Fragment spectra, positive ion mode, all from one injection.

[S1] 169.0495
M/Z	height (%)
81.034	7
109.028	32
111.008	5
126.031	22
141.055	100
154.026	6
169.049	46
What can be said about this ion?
The ion is C8H9O4+. Observed at 1.8 min.
Peak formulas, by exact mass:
81.034 = C5H5O+ (loss of C3H4O3)
109.028 = C6H5O2+ (loss of C2H4O2)
111.008 = C5H3O3+ (loss of C3H6O)
126.031 = C6H6O3+•
141.055 = C7H9O3+ (loss of CO)
169.049 = C8H9O4+ (precursor)

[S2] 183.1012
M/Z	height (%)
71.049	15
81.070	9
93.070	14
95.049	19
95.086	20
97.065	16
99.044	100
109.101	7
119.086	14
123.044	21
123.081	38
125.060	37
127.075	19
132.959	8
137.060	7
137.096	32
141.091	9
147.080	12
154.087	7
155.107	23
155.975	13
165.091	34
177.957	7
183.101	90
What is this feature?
The ion is C10H15O3+. Observed at 1.6 min.
Peak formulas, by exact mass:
71.049 = C4H7O+ (loss of C6H8O2)
81.070 = C6H9+ (loss of C4H6O3)
93.070 = C7H9+ (loss of C3H6O3)
95.049 = C6H7O+ (loss of C4H8O2)
95.086 = C7H11+ (loss of C3H4O3)
97.065 = C6H9O+ (loss of C4H6O2)
99.044 = C5H7O2+ (loss of C5H8O)
109.101 = C8H13+ (loss of C2H2O3)
119.086 = C9H11+ (loss of CH2O2 + H2O)
123.044 = C7H7O2+ (loss of C3H8O)
123.081 = C8H11O+ (loss of C2H4O2)
125.060 = C7H9O2+ (loss of C3H6O)
127.075 = C7H11O2+ (loss of C3H4O)
137.060 = C8H9O2+ (loss of C2H6O)
137.096 = C9H13O+ (loss of CH2O2)
141.091 = C8H13O2+ (loss of C2H2O)
147.080 = C10H11O+ (loss of 2 H2O)
155.107 = C9H15O2+ (loss of CO)
165.091 = C10H13O2+ (loss of H2O)
183.101 = C10H15O3+ (precursor)

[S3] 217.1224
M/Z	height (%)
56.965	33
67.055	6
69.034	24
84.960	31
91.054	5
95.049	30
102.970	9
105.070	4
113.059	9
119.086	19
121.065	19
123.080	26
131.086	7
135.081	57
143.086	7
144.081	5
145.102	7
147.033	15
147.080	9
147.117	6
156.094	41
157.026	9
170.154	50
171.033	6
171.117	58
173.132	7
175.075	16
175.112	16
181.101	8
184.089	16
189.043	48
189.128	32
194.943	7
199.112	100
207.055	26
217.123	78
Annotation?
The ion is C14H17O2+. Observed at 1.5 min.
Peak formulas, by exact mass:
67.055 = C5H7+ (loss of C9H10O2)
69.034 = C4H5O+ (loss of C10H12O)
91.054 = C7H7+ (loss of C7H10O2)
95.049 = C6H7O+ (loss of C8H10O)
105.070 = C8H9+ (loss of C6H8O2)
113.059 = C6H9O2+ (loss of C8H8)
119.086 = C9H11+ (loss of C5H6O2)
121.065 = C8H9O+ (loss of C6H8O)
123.080 = C8H11O+ (loss of C6H6O)
131.086 = C10H11+ (loss of C4H6O2)
135.081 = C9H11O+ (loss of C5H6O)
143.086 = C11H11+ (loss of C3H6O2)
145.102 = C11H13+ (loss of C3H4O2)
147.080 = C10H11O+ (loss of C4H6O)
147.117 = C11H15+ (loss of C3H2O2)
156.094 = C12H12+•
171.117 = C13H15+ (loss of CH2O2)
173.132 = C13H17+ (loss of CO2)
175.075 = C11H11O2+ (loss of C3H6)
175.112 = C12H15O+ (loss of C2H2O)
181.101 = C14H13+ (loss of 2 H2O)
184.089 = C13H12O+•
189.128 = C13H17O+ (loss of CO)
199.112 = C14H15O+ (loss of H2O)
217.123 = C14H17O2+ (precursor)

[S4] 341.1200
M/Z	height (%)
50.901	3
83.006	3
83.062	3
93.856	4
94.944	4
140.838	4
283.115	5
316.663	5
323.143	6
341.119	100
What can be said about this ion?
Not annotated. Observed at 1.7 min.

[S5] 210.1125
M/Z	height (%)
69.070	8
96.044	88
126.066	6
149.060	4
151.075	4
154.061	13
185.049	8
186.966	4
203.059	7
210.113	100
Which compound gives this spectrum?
The ion is C11H16NO3+. Observed at 1.2 min.
Chance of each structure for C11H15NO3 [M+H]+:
0.28 6-(4-oxo-1-pyridinyl)hexanoic acid, O=C(O)CCCCCn1ccc(=O)cc1
0.04 6-pyridin-3-yloxyhexanoic acid, O=C(O)CCCCCOc1cccnc1
0.68 not listed
Peak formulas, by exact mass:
69.070 = C5H9+ (loss of C6H7NO3)
96.044 = C5H6NO+ (loss of C6H10O2)
149.060 = C9H9O2+ (loss of C2H7NO)
151.075 = C9H11O2+ (loss of C2H5NO)
210.113 = C11H16NO3+ (precursor)

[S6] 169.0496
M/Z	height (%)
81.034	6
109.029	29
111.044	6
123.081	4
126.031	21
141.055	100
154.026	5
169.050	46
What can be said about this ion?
The ion is C8H9O4+. Observed at 1.3 min.
Peak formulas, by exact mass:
81.034 = C5H5O+ (loss of C3H4O3)
109.029 = C6H5O2+ (loss of C2H4O2)
111.044 = C6H7O2+ (loss of C2H2O2)
126.031 = C6H6O3+•
141.055 = C7H9O3+ (loss of CO)
169.050 = C8H9O4+ (precursor)

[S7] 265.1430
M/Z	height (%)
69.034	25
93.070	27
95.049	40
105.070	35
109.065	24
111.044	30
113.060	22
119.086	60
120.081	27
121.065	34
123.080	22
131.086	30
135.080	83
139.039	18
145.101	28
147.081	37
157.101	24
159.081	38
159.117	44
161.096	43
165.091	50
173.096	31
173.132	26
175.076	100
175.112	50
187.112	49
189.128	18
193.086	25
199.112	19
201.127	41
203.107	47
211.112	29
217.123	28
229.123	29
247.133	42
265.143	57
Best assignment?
Formula only (level 4): ion C15H21O4+; adduct uncertain. Observed at 1.6 min.
Peak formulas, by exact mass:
69.034 = C4H5O+ (loss of C11H16O3)
93.070 = C7H9+ (loss of C8H12O4)
95.049 = C6H7O+ (loss of C9H14O3)
105.070 = C8H9+ (loss of C7H12O4)
109.065 = C7H9O+ (loss of C8H12O3)
111.044 = C6H7O2+ (loss of C9H14O2)
113.060 = C6H9O2+ (loss of C9H12O2)
119.086 = C9H11+ (loss of C6H10O4)
121.065 = C8H9O+ (loss of C7H12O3)
123.080 = C8H11O+ (loss of C7H10O3)
131.086 = C10H11+ (loss of C5H10O4)
135.080 = C9H11O+ (loss of C6H10O3)
139.039 = C7H7O3+ (loss of C8H14O)
145.101 = C11H13+ (loss of C4H8O4)
147.081 = C10H11O+ (loss of C5H10O3)
157.101 = C12H13+ (loss of C3H8O4)
159.081 = C11H11O+ (loss of C4H10O3)
159.117 = C12H15+ (loss of C3H6O4)
161.096 = C11H13O+ (loss of C4H8O3)
165.091 = C10H13O2+ (loss of C5H8O2)
173.096 = C12H13O+ (loss of C3H8O3)
173.132 = C13H17+ (loss of C2H4O4)
175.076 = C11H11O2+ (loss of C4H10O2)
175.112 = C12H15O+ (loss of C3H6O3)
187.112 = C13H15O+ (loss of C2H6O3)
189.128 = C13H17O+ (loss of C2H4O3)
193.086 = C11H13O3+ (loss of C4H8O)
199.112 = C14H15O+ (loss of CH6O3)
201.127 = C14H17O+ (loss of CH2O2 + H2O)
203.107 = C13H15O2+ (loss of C2H6O2)
211.112 = C15H15O+ (loss of 3 H2O)
217.123 = C14H17O2+ (loss of CH4O2)
229.123 = C15H17O2+ (loss of 2 H2O)
247.133 = C15H19O3+ (loss of H2O)
265.143 = C15H21O4+ (precursor)

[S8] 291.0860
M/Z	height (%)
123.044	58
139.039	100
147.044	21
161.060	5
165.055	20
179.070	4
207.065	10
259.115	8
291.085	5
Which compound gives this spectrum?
Neutral formula C15H14O6 ([M+H]+); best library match epicatechin, SMILES c12c(O)cc(O)cc1OC(c1ccc(O)c(O)c1)C(O)C2. Could also be 3`,4,4`,5,7-Pentahydroxyflavan (Oc1cc(O)c2c(c1)OC(c1ccc(O)c(O)c1)CC2O). (Phenylpropanoids and polyketides > Flavonoids). Observed at 1.3 min.
Peak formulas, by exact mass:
123.044 = C7H7O2+ (loss of C8H8O4)
139.039 = C7H7O3+ (loss of C8H8O3)
147.044 = C9H7O2+ (loss of C6H8O4)
161.060 = C10H9O2+ (loss of C5H6O4)
165.055 = C9H9O3+ (loss of C6H6O3)
179.070 = C10H11O3+ (loss of C5H4O3)
207.065 = C11H11O4+ (loss of C4H4O2)
291.085 = C15H15O6+ (precursor)

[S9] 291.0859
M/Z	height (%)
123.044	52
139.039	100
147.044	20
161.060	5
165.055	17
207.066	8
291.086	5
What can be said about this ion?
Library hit: epicatechin; C15H14O6; [M+H]+; Oc1cc(O)c2c(c1)OC(c1ccc(O)c(O)c1)C(O)C2. Ambiguous: 3`,4,4`,5,7-Pentahydroxyflavan (Oc1cc(O)c2c(c1)OC(c1ccc(O)c(O)c1)CC2O) fits too. Observed at 1.8 min.
Peak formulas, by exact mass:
123.044 = C7H7O2+ (loss of C8H8O4)
139.039 = C7H7O3+ (loss of C8H8O3)
147.044 = C9H7O2+ (loss of C6H8O4)
161.060 = C10H9O2+ (loss of C5H6O4)
165.055 = C9H9O3+ (loss of C6H6O3)
207.066 = C11H11O4+ (loss of C4H4O2)
291.086 = C15H15O6+ (precursor)

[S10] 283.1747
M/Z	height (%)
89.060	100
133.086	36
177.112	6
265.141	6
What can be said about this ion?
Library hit: Hexaethylene glycol; C12H26O7; [M+H]+; OCCOCCOCCOCCOCCOCCO. Belongs to Organooxygen compounds. Observed at 1.6 min.
Peak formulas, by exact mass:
89.060 = C4H9O2+ (*CCOCCO)
133.086 = C6H13O3+ (*CCOCCOCCO)
177.112 = C8H17O4+ (*CCOCCOCCOCCO)

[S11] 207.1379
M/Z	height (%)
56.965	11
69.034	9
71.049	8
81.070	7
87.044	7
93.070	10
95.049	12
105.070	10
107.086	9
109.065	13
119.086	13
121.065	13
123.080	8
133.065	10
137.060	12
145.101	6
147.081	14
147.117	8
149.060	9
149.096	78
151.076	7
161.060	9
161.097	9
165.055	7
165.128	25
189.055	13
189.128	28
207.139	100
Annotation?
The ion is C13H19O2+. Observed at 1.4 min.
Peak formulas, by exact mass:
69.034 = C4H5O+ (loss of C9H14O)
71.049 = C4H7O+ (loss of C9H12O)
81.070 = C6H9+ (loss of C7H10O2)
87.044 = C4H7O2+ (loss of C9H12)
93.070 = C7H9+ (loss of C6H10O2)
95.049 = C6H7O+ (loss of C7H12O)
105.070 = C8H9+ (loss of C5H10O2)
107.086 = C8H11+ (loss of C5H8O2)
109.065 = C7H9O+ (loss of C6H10O)
119.086 = C9H11+ (loss of C4H8O2)
121.065 = C8H9O+ (loss of C5H10O)
123.080 = C8H11O+ (loss of C5H8O)
133.065 = C9H9O+ (loss of C4H10O)
137.060 = C8H9O2+ (loss of C5H10)
145.101 = C11H13+ (loss of C2H6O2)
147.081 = C10H11O+ (loss of C3H8O)
147.117 = C11H15+ (loss of C2H4O2)
149.060 = C9H9O2+ (loss of C4H10)
149.096 = C10H13O+ (loss of C3H6O)
151.076 = C9H11O2+ (loss of C4H8)
161.097 = C11H13O+ (loss of C2H6O)
165.128 = C11H17O+ (loss of C2H2O)
189.128 = C13H17O+ (loss of H2O)
207.139 = C13H19O2+ (precursor)

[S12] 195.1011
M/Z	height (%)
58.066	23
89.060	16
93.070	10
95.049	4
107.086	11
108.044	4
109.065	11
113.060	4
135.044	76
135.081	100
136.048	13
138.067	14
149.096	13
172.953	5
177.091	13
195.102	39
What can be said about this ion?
Ion C11H15O3+, likely [M+H]+ of C11H14O3; structure open. Observed at 1.7 min.
Peak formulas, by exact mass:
93.070 = C7H9+ (loss of C4H6O3)
95.049 = C6H7O+ (loss of C5H8O2)
107.086 = C8H11+ (loss of C3H4O3)
109.065 = C7H9O+ (loss of C4H6O2)
113.060 = C6H9O2+ (loss of C5H6O)
135.044 = C8H7O2+ (loss of C3H8O)
135.081 = C9H11O+ (loss of C2H4O2)
149.096 = C10H13O+ (loss of CH2O2)
177.091 = C11H13O2+ (loss of H2O)
195.102 = C11H15O3+ (precursor)

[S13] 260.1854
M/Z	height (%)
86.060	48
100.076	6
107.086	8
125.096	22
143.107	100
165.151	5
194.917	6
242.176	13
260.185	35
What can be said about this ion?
The ion is C13H26NO4+. Observed at 1.8 min.
Peak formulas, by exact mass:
86.060 = C4H8NO+ (loss of C9H18O3)
100.076 = C5H10NO+ (loss of C8H16O3)
107.086 = C8H11+ (loss of C5H15NO4)
125.096 = C8H13O+ (loss of C5H13NO3)
143.107 = C8H15O2+ (loss of C5H11NO2)
242.176 = C13H24NO3+ (loss of H2O)
260.185 = C13H26NO4+ (precursor)

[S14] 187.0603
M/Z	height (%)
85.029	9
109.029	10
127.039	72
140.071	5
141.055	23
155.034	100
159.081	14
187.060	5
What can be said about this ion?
Ion C8H11O5+, likely [M+H]+ of C8H10O5; structure open. Observed at 1.5 min.
Chance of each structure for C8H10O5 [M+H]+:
0.08 5,6-dimethoxybenzene-1,2,4-triol, COc1c(O)cc(O)c(O)c1OC
0.07 3,6-dimethoxybenzene-1,2,4-triol, COc1cc(O)c(OC)c(O)c1O (in silico)
0.04 2,4-dimethoxybenzene-1,3,5-triol, COc1c(O)cc(O)c(OC)c1O
0.04 4R-Talactone B, COC(=O)CC1=C(O)C(=O)OC1C
0.77 not listed
Peak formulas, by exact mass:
85.029 = C4H5O2+ (loss of C4H6O3)
109.029 = C6H5O2+ (loss of C2H6O3)
127.039 = C6H7O3+ (loss of C2H4O2)
141.055 = C7H9O3+ (loss of CH2O2)
155.034 = C7H7O4+ (loss of CH4O)
187.060 = C8H11O5+ (precursor)

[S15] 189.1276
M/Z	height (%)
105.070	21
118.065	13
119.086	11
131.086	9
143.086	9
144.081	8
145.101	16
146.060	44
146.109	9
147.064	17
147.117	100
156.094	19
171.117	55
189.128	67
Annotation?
The ion is C13H17O+. Observed at 1.0 min.
Peak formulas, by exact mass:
105.070 = C8H9+ (loss of C5H8O)
119.086 = C9H11+ (loss of C4H6O)
131.086 = C10H11+ (loss of C3H6O)
143.086 = C11H11+ (loss of C2H6O)
145.101 = C11H13+ (loss of C2H4O)
147.117 = C11H15+ (loss of C2H2O)
156.094 = C12H12+•
171.117 = C13H15+ (loss of H2O)
189.128 = C13H17O+ (precursor)

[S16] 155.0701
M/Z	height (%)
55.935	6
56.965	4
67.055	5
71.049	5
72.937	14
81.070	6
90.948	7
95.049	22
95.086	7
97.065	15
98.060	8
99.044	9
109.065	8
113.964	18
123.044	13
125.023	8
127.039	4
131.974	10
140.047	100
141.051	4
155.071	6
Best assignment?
Ion C8H11O3+, likely [M+H]+ of C8H10O3; structure open. Likely class: Phenols. Observed at 0.8 min.
Chance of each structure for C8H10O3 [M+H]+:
0.42 Syringol, COc1cccc(OC)c1O
0.06 2,5-Dimethoxyphenol, COc1ccc(OC)c(O)c1
0.04 2,4-Dimethoxyphenol, COc1ccc(O)c(OC)c1
0.48 not listed
Peak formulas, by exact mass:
67.055 = C5H7+ (loss of C3H4O3)
71.049 = C4H7O+ (loss of C4H4O2)
81.070 = C6H9+ (loss of C2H2O3)
95.049 = C6H7O+ (loss of C2H4O2)
97.065 = C6H9O+ (loss of C2H2O2)
99.044 = C5H7O2+ (loss of C3H4O)
109.065 = C7H9O+ (loss of CH2O2)
123.044 = C7H7O2+ (loss of CH4O)
125.023 = C6H5O3+ (loss of C2H6)
127.039 = C6H7O3+ (loss of C2H4)
140.047 = C7H8O3+•
155.071 = C8H11O3+ (precursor)

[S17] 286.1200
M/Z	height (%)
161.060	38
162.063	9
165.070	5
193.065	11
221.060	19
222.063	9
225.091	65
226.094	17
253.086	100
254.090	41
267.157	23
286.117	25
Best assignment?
Unassigned. Observed at 1.9 min.

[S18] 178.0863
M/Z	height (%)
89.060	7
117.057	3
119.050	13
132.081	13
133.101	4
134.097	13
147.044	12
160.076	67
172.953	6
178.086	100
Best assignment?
Ion C10H12NO2+, likely [M+H]+ of C10H11NO2; structure open. Observed at 1.7 min.
Chance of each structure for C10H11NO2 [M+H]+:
0.06 CN1CC23CC1C=CC2=CC(=O)O3
0.06 3-(methylaminomethyl)-3H-2-benzofuran-1-one, CNCC1OC(=O)c2ccccc21
0.88 not listed
Peak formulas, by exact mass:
119.050 = C8H7O+ (loss of C2H5NO)
132.081 = C9H10N+ (loss of CH2O2)
134.097 = C9H12N+ (loss of CO2)
147.044 = C9H7O2+ (loss of CH5N)
160.076 = C10H10NO+ (loss of H2O)
178.086 = C10H12NO2+ (precursor)

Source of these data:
Organism: Homo sapiens
Acquired on: Q Exactive
Method: C18 RP-UHPLC Q Exactive positive
Material: feces
Swab type: S2
Extract: 100% water
Study: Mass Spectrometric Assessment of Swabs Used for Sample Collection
